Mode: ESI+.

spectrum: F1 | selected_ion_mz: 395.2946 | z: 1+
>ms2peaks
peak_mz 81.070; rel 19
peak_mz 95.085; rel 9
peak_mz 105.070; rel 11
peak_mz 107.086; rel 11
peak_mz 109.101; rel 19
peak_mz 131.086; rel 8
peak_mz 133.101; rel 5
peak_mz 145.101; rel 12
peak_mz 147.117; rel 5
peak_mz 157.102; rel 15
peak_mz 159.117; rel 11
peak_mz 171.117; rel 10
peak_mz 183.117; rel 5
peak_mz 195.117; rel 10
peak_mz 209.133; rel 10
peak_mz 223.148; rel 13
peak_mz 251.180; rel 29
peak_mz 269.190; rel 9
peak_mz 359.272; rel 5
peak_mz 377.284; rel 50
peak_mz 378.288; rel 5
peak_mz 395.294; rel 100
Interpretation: The ion is C27H39O2+. Likely class: Steroids and steroid derivatives. Observed at 3.4 min.
Assigned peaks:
  395.294: C27H39O2+ precursor
  377.284: C27H37O+ (loss of H2O)
  269.190: C19H25O+
  251.180: C19H23+
  223.148: C17H19+
  209.133: C16H17+
  195.117: C15H15+
  183.117: C14H15+
  171.117: C13H15+
  159.117: C12H15+
  157.102: C12H13+
  147.117: C11H15+
  145.101: C11H13+
  133.101: C10H13+
  131.086: C10H11+
  109.101: C8H13+
  107.086: C8H11+
  105.070: C8H9+
  95.085: C7H11+
  81.070: C6H9+

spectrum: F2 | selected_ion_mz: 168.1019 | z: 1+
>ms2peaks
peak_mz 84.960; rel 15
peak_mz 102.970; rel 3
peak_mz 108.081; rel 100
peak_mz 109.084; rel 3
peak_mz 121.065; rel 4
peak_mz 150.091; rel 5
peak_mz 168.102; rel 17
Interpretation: Likely formula C9H13NO2 ([M+H]+, ion C9H14NO2+). Observed at 3.4 min.
Assigned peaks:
  168.102: C9H14NO2+ precursor
  150.091: C9H12NO+ (loss of H2O)
  108.081: C7H10N+ (loss of C2H4O2)

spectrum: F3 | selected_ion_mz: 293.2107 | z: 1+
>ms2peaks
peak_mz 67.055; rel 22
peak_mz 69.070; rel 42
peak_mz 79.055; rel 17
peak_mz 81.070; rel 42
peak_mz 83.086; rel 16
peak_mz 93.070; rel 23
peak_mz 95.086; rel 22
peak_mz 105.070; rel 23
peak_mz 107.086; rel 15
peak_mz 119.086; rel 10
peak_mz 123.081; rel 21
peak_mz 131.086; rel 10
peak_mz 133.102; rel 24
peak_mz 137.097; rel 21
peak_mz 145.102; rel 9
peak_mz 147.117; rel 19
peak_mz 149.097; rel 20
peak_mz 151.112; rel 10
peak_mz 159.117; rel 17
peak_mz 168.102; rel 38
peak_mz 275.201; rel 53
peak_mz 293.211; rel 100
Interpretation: The ion is C18H29O3+. Likely class: Fatty Acyls. Observed at 3.4 min.
Assigned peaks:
  293.211: C18H29O3+ precursor
  275.201: C18H27O2+ (loss of H2O)
  159.117: C12H15+
  151.112: C10H15O+
  149.097: C10H13O+
  147.117: C11H15+
  145.102: C11H13+
  137.097: C9H13O+
  133.102: C10H13+
  131.086: C10H11+
  123.081: C8H11O+
  119.086: C9H11+
  107.086: C8H11+
  105.070: C8H9+
  95.086: C7H11+
  93.070: C7H9+
  83.086: C6H11+
  81.070: C6H9+
  79.055: C6H7+
  69.070: C5H9+
  67.055: C5H7+

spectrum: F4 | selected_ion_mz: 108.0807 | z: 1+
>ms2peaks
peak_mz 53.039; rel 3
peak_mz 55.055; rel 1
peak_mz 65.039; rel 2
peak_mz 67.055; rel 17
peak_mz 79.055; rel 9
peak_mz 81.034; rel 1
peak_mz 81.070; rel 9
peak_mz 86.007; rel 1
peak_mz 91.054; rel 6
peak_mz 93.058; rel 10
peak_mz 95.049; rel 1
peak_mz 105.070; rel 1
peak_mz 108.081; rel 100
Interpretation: The ion is C7H10N+. Observed at 3.4 min.
Assigned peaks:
  108.081: C7H10N+ precursor
  93.058: C6H7N+•
  91.054: C7H7+ (loss of NH3)
  81.070: C6H9+ (loss of HCN)
  79.055: C6H7+ (loss of CH3N)
  67.055: C5H7+ (loss of C2H3N)
  65.039: C5H5+ (loss of C2H5N)
  55.055: C4H7+ (loss of C3H3N)
  53.039: C4H5+ (loss of C3H5N)

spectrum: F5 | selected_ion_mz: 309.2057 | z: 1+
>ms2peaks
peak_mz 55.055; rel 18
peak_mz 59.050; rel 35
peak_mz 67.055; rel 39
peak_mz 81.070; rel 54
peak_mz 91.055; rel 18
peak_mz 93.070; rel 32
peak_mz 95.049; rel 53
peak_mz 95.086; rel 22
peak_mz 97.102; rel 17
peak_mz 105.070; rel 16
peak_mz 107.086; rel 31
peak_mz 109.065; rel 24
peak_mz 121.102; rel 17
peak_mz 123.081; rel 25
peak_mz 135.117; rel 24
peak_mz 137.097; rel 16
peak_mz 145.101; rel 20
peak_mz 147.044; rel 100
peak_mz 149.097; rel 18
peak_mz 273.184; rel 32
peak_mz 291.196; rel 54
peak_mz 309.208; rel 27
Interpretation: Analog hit: FA 18:2;O3 | [M+H-2H2O]+ | delta +15.9949 | +O. Ion formula C18H29O4+. The formula is firmer than the structure. Observed at 3.4 min.
Assigned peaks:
  309.208: C18H29O4+ precursor
  291.196: C18H27O3+ (loss of H2O)
  149.097: C10H13O+
  145.101: C11H13+
  137.097: C9H13O+
  135.117: C10H15+
  123.081: C8H11O+
  121.102: C9H13+
  109.065: C7H9O+
  107.086: C8H11+
  105.070: C8H9+
  97.102: C7H13+
  95.086: C7H11+
  95.049: C6H7O+
  93.070: C7H9+
  91.055: C7H7+
  81.070: C6H9+
  67.055: C5H7+
  55.055: C4H7+

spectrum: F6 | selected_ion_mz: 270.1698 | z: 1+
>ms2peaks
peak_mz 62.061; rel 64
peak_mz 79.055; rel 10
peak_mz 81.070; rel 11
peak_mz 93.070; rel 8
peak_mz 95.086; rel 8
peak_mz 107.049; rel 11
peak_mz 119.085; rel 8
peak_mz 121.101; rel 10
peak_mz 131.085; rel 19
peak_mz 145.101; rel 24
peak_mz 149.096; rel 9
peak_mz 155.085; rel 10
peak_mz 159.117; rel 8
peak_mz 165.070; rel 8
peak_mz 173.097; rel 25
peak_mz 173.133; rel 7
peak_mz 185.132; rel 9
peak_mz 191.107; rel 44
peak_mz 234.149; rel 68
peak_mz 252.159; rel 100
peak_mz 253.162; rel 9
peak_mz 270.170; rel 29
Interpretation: The ion is C14H24NO4+. Observed at 3.4 min.
Assigned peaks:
  270.170: C14H24NO4+ precursor
  252.159: C14H22NO3+ (loss of H2O)
  234.149: C14H20NO2+ (loss of 2 H2O)
  191.107: C12H15O2+ (loss of C2H9NO2)
  173.133: C13H17+ (loss of CH7NO4)
  173.097: C12H13O+ (loss of C2H11NO3)
  159.117: C12H15+
  155.085: C12H11+
  149.096: C10H13O+
  145.101: C11H13+
  131.085: C10H11+
  121.101: C9H13+
  119.085: C9H11+
  107.049: C7H7O+
  95.086: C7H11+
  93.070: C7H9+
  81.070: C6H9+
  79.055: C6H7+
  62.061: C2H8NO+

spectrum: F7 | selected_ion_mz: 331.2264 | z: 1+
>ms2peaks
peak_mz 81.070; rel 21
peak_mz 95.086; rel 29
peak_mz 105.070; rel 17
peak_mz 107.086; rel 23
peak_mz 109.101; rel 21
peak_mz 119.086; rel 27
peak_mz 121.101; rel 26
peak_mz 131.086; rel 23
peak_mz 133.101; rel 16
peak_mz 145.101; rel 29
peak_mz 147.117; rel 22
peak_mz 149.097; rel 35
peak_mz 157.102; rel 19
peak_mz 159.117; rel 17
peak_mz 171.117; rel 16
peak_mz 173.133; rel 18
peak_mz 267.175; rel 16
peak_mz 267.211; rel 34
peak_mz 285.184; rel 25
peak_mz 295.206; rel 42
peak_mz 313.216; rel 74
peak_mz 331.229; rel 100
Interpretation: Likely formula C21H30O3 ([M+H]+, ion C21H31O3+). Observed at 3.4 min.
Assigned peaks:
  331.229: C21H31O3+ precursor
  313.216: C21H29O2+ (loss of H2O)
  295.206: C21H27O+ (loss of 2 H2O)
  285.184: C19H25O2+ (loss of C2H6O)
  267.211: C20H27+ (loss of CH2O2 + H2O)
  267.175: C19H23O+ (loss of C2H8O2)
  173.133: C13H17+
  171.117: C13H15+
  159.117: C12H15+
  157.102: C12H13+
  149.097: C10H13O+
  147.117: C11H15+
  145.101: C11H13+
  133.101: C10H13+
  131.086: C10H11+
  121.101: C9H13+
  119.086: C9H11+
  109.101: C8H13+
  107.086: C8H11+
  105.070: C8H9+
  95.086: C7H11+
  81.070: C6H9+

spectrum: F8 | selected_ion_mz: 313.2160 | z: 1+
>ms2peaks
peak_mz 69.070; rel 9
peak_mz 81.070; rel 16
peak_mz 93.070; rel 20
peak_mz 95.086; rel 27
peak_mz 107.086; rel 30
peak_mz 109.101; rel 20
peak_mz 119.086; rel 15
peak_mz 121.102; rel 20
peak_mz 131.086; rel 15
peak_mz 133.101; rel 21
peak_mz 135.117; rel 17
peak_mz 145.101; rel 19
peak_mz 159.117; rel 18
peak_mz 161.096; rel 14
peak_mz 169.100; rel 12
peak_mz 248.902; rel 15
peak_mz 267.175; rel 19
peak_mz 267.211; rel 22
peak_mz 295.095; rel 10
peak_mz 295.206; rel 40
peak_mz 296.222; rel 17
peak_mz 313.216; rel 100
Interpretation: The ion is C21H29O2+. Possibly an in-source product of F7. Observed at 3.4 min.
Assigned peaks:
  313.216: C21H29O2+ precursor
  295.206: C21H27O+ (loss of H2O)
  267.211: C20H27+ (loss of CH2O2)
  267.175: C19H23O+ (loss of C2H6O)
  161.096: C11H13O+
  159.117: C12H15+
  145.101: C11H13+
  135.117: C10H15+
  133.101: C10H13+
  131.086: C10H11+
  121.102: C9H13+
  119.086: C9H11+
  109.101: C8H13+
  107.086: C8H11+
  95.086: C7H11+
  93.070: C7H9+
  81.070: C6H9+
  69.070: C5H9+

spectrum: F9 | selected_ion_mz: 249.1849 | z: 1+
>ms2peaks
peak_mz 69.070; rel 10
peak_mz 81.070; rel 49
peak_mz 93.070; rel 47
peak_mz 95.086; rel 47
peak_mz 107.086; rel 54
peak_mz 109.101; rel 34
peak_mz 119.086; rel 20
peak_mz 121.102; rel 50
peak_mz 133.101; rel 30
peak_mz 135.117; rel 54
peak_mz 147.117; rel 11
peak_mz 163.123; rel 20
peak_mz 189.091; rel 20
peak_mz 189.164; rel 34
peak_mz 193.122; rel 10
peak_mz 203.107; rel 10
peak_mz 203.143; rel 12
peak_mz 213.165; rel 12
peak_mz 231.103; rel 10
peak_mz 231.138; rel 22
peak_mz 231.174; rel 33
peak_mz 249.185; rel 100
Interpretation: The ion is C16H25O2+. Observed at 3.5 min.
Assigned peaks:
  249.185: C16H25O2+ precursor
  231.174: C16H23O+ (loss of H2O)
  213.165: C16H21+ (loss of 2 H2O)
  203.143: C14H19O+ (loss of C2H6O)
  193.122: C12H17O2+ (loss of C4H8)
  189.164: C14H21+ (loss of C2H4O2)
  147.117: C11H15+
  135.117: C10H15+
  133.101: C10H13+
  121.102: C9H13+
  119.086: C9H11+
  109.101: C8H13+
  107.086: C8H11+
  95.086: C7H11+
  93.070: C7H9+
  81.070: C6H9+
  69.070: C5H9+

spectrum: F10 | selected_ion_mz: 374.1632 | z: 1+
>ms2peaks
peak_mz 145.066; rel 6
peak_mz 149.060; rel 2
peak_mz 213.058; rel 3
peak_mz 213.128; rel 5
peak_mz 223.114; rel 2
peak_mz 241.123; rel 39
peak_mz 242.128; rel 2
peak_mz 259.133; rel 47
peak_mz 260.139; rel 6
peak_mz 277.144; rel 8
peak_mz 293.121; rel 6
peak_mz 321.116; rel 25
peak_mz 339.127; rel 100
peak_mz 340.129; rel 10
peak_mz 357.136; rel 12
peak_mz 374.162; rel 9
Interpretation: Likely formula C17H24O6S ([M+NH4]+, ion C17H28NO6S+). Observed at 3.5 min.
Assigned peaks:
  374.162: C17H28NO6S+ precursor
  357.136: C17H25O6S+ (loss of NH3)
  339.127: C17H23O5S+ (loss of H2O + NH3)
  321.116: C17H21O4S+ (loss of 2 H2O + NH3)
  293.121: C16H21O3S+ (loss of CH7NO3)
  277.144: C16H21O4+ (loss of CH7NO2S)
  259.133: C16H19O3+
  241.123: C16H17O2+
  213.128: C15H17O+
  145.066: C10H9O+

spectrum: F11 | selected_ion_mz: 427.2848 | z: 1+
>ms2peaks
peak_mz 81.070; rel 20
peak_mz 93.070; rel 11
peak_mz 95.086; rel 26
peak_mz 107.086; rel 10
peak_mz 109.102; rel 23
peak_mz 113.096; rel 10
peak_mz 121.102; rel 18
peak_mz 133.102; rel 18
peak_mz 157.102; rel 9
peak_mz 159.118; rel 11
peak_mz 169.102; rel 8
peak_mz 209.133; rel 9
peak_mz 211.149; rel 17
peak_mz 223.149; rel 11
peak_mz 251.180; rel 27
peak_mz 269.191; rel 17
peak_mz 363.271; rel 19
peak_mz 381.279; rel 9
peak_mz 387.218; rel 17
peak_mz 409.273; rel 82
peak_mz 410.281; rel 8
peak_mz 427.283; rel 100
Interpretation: The ion is C27H39O4+. Observed at 3.5 min.
Assigned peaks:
  427.283: C27H39O4+ precursor
  409.273: C27H37O3+ (loss of H2O)
  381.279: C26H37O2+ (loss of CH2O2)
  269.191: C19H25O+
  251.180: C19H23+
  223.149: C17H19+
  211.149: C16H19+
  209.133: C16H17+
  169.102: C13H13+
  159.118: C12H15+
  157.102: C12H13+
  133.102: C10H13+
  121.102: C9H13+
  113.096: C7H13O+
  109.102: C8H13+
  107.086: C8H11+
  95.086: C7H11+
  93.070: C7H9+
  81.070: C6H9+

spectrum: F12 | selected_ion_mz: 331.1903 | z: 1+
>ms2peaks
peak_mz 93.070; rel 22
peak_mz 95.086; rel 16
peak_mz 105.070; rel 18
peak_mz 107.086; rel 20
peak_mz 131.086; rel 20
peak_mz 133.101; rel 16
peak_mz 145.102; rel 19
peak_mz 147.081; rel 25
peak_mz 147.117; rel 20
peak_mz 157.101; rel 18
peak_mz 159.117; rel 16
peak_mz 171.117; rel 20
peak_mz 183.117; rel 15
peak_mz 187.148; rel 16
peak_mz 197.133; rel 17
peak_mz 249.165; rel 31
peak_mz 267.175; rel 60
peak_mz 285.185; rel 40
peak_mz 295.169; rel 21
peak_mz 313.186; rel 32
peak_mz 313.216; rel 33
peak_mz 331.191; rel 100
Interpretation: The ion is C20H27O4+. Observed at 3.5 min.
Assigned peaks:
  331.191: C20H27O4+ precursor
  295.169: C20H23O2+ (loss of 2 H2O)
  285.185: C19H25O2+ (loss of CH2O2)
  267.175: C19H23O+ (loss of CH2O2 + H2O)
  249.165: C19H21+ (loss of CH6O4)
  197.133: C15H17+
  187.148: C14H19+
  183.117: C14H15+
  171.117: C13H15+
  159.117: C12H15+
  157.101: C12H13+
  147.117: C11H15+
  147.081: C10H11O+
  145.102: C11H13+
  133.101: C10H13+
  131.086: C10H11+
  107.086: C8H11+
  105.070: C8H9+
  95.086: C7H11+
  93.070: C7H9+

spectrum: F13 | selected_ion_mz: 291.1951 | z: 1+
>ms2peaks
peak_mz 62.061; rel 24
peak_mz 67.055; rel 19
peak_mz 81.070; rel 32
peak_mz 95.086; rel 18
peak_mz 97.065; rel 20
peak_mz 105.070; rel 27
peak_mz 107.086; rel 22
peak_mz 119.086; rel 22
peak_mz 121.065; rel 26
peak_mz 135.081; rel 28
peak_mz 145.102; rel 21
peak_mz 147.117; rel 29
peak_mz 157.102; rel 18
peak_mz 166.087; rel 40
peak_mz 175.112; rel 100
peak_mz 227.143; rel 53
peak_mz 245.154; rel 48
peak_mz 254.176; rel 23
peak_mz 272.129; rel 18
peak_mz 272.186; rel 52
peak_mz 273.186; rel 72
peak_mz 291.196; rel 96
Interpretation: The ion is C18H27O3+. Observed at 3.5 min.
Assigned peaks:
  291.196: C18H27O3+ precursor
  245.154: C16H21O2+ (loss of C2H6O)
  227.143: C16H19O+ (loss of C2H8O2)
  175.112: C12H15O+
  147.117: C11H15+
  145.102: C11H13+
  135.081: C9H11O+
  121.065: C8H9O+
  119.086: C9H11+
  107.086: C8H11+
  105.070: C8H9+
  97.065: C6H9O+
  95.086: C7H11+
  81.070: C6H9+
  67.055: C5H7+

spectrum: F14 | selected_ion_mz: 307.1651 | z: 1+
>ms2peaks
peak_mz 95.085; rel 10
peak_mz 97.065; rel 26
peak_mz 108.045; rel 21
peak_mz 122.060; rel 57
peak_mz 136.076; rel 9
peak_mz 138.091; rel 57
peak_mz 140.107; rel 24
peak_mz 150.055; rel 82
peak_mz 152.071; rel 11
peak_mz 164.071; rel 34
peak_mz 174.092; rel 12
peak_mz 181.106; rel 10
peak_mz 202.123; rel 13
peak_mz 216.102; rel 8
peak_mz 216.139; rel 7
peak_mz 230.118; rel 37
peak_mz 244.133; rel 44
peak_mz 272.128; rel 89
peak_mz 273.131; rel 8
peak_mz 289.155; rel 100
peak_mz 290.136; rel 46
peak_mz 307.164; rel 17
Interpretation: The ion is C16H23N2O4+. Observed at 3.5 min.
Assigned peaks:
  307.164: C16H23N2O4+ precursor
  289.155: C16H21N2O3+ (loss of H2O)
  272.128: C16H18NO3+ (loss of H2O + NH3)
  244.133: C15H18NO2+ (loss of CH5NO2)
  230.118: C14H16NO2+ (loss of C2H7NO2)
  216.139: C14H18NO+ (loss of C2H5NO3)
  216.102: C13H14NO2+ (loss of C3H9NO2)
  202.123: C13H16NO+
  174.092: C11H12NO+
  164.071: C9H10NO2+
  152.071: C8H10NO2+
  150.055: C8H8NO2+
  140.107: C8H14NO+
  138.091: C8H12NO+
  136.076: C8H10NO+
  122.060: C7H8NO+
  108.045: C6H6NO+
  97.065: C6H9O+
  95.085: C7H11+

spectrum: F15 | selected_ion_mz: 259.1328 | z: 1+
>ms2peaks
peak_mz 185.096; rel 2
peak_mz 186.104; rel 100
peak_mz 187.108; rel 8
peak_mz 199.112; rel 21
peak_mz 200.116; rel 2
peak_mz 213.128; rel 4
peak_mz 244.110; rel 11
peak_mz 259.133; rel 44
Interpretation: The ion is C16H19O3+. Observed at 3.5 min.
Assigned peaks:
  259.133: C16H19O3+ precursor
  244.110: C15H16O3+•
  199.112: C14H15O+ (loss of C2H4O2)
  186.104: C13H14O+•

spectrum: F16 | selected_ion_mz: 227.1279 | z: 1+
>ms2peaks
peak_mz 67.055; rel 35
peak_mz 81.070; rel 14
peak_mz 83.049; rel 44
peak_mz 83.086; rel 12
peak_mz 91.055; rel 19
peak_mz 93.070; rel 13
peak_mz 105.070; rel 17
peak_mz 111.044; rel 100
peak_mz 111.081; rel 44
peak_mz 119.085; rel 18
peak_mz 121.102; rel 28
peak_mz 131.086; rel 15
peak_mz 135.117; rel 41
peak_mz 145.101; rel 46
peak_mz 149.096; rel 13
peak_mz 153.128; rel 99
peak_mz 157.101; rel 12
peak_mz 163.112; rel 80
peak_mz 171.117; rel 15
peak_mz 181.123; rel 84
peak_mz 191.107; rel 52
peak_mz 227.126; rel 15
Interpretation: The ion is C12H19O4+. Observed at 3.5 min.
Assigned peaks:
  227.126: C12H19O4+ precursor
  191.107: C12H15O2+ (loss of 2 H2O)
  181.123: C11H17O2+ (loss of CH2O2)
  163.112: C11H15O+ (loss of CH2O2 + H2O)
  153.128: C10H17O+ (loss of C2H2O3)
  149.096: C10H13O+ (loss of C2H6O3)
  145.101: C11H13+ (loss of CH6O4)
  135.117: C10H15+ (loss of C2H4O4)
  131.086: C10H11+ (loss of C2H8O4)
  121.102: C9H13+
  119.085: C9H11+
  111.081: C7H11O+
  111.044: C6H7O2+
  105.070: C8H9+
  93.070: C7H9+
  91.055: C7H7+
  83.086: C6H11+
  83.049: C5H7O+
  81.070: C6H9+
  67.055: C5H7+

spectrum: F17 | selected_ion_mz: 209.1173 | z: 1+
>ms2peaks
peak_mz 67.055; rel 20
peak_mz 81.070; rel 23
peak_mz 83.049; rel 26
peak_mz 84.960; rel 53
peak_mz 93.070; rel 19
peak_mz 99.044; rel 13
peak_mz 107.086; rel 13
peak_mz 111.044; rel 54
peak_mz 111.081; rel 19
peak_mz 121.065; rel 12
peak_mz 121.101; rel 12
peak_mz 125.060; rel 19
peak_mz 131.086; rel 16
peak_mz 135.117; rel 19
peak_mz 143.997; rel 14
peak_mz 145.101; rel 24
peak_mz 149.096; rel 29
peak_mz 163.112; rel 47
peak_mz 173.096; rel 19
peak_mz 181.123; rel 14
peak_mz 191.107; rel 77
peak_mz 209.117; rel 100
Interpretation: The ion is C12H17O3+. Observed at 3.5 min.
Assigned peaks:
  209.117: C12H17O3+ precursor
  191.107: C12H15O2+ (loss of H2O)
  181.123: C11H17O2+ (loss of CO)
  173.096: C12H13O+ (loss of 2 H2O)
  163.112: C11H15O+ (loss of CH2O2)
  149.096: C10H13O+ (loss of C2H4O2)
  145.101: C11H13+ (loss of CH2O2 + H2O)
  135.117: C10H15+ (loss of C2H2O3)
  131.086: C10H11+ (loss of C2H6O3)
  125.060: C7H9O2+ (loss of C5H8O)
  121.101: C9H13+ (loss of C3H4O3)
  121.065: C8H9O+ (loss of C4H8O2)
  111.081: C7H11O+ (loss of C5H6O2)
  111.044: C6H7O2+ (loss of C6H10O)
  107.086: C8H11+
  99.044: C5H7O2+
  93.070: C7H9+
  83.049: C5H7O+
  81.070: C6H9+
  67.055: C5H7+

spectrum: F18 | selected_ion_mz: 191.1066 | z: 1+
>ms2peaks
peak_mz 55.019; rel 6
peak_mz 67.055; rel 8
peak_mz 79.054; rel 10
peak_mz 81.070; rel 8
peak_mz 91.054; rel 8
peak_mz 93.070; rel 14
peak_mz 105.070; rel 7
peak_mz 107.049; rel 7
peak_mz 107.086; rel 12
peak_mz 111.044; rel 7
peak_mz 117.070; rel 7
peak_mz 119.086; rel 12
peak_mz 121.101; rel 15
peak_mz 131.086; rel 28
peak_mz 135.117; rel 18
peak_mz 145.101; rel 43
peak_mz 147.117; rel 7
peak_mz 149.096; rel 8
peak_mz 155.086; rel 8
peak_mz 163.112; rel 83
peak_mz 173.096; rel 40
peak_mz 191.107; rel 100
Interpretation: The ion is C12H15O2+. Observed at 3.5 min.
Assigned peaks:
  191.107: C12H15O2+ precursor
  173.096: C12H13O+ (loss of H2O)
  163.112: C11H15O+ (loss of CO)
  155.086: C12H11+ (loss of 2 H2O)
  149.096: C10H13O+ (loss of C2H2O)
  147.117: C11H15+ (loss of CO2)
  145.101: C11H13+ (loss of CH2O2)
  135.117: C10H15+ (loss of C2O2)
  131.086: C10H11+ (loss of C2H4O2)
  121.101: C9H13+ (loss of C3H2O2)
  119.086: C9H11+ (loss of C3H4O2)
  117.070: C9H9+ (loss of C3H6O2)
  111.044: C6H7O2+ (loss of C6H8)
  107.086: C8H11+ (loss of C4H4O2)
  107.049: C7H7O+ (loss of C5H8O)
  105.070: C8H9+ (loss of C4H6O2)
  93.070: C7H9+ (loss of C5H6O2)
  91.054: C7H7+
  81.070: C6H9+
  79.054: C6H7+
  67.055: C5H7+
  55.019: C3H3O+

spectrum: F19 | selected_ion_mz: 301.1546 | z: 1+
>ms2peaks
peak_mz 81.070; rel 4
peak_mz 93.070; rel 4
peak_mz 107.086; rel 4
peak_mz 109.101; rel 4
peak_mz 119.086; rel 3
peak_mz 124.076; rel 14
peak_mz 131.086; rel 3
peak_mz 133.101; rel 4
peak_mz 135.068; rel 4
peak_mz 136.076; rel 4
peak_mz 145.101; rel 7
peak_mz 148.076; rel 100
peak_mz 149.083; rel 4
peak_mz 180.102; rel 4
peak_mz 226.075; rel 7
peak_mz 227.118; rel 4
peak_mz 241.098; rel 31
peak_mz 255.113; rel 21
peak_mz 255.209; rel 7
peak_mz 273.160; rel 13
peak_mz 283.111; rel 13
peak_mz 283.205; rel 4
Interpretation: The ion is C17H21N2O3+. Observed at 3.5 min.
Assigned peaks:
  273.160: C16H21N2O2+ (loss of CO)
  255.113: C15H15N2O2+ (loss of C2H6O)
  241.098: C14H13N2O2+ (loss of C3H8O)
  180.102: C10H14NO2+
  148.076: C9H10NO+
  145.101: C11H13+
  133.101: C10H13+
  124.076: C7H10NO+

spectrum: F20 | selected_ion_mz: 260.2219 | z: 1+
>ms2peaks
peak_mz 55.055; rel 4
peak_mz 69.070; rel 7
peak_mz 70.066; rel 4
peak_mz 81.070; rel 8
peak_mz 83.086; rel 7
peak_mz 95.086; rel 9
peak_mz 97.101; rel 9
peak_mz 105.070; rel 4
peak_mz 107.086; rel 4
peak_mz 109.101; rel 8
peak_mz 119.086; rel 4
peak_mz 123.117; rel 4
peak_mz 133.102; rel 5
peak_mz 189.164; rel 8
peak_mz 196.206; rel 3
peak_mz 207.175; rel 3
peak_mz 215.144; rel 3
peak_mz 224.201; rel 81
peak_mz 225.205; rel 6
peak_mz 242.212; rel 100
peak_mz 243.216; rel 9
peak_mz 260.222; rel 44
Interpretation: Likely formula C14H29NO3 ([M+H]+, ion C14H30NO3+). Likely class: Fatty Acyls. Observed at 3.5 min.
Assigned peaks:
  260.222: C14H30NO3+ precursor
  242.212: C14H28NO2+ (loss of H2O)
  224.201: C14H26NO+ (loss of 2 H2O)
  189.164: C14H21+ (loss of H9NO3)
  133.102: C10H13+
  109.101: C8H13+
  97.101: C7H13+
  95.086: C7H11+
  83.086: C6H11+
  81.070: C6H9+
  70.066: C4H8N+
  69.070: C5H9+
  55.055: C4H7+

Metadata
Organism or sample type: Rattus norvegicus
Mass spectrometer: Q Exactive
Preparation in this study: Fecal extracts analysed by reversed-phase C18 LC-MS/MS on a Q Exactive in positive mode.
Study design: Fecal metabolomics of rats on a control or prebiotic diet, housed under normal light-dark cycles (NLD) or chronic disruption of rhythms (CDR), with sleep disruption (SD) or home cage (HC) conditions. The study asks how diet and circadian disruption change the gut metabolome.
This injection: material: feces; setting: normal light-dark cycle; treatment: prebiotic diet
Data set: ONR Primary - Rat - fecal
Keywords: ONR, Stool, metabolomics, sleep, GNPS
Accession: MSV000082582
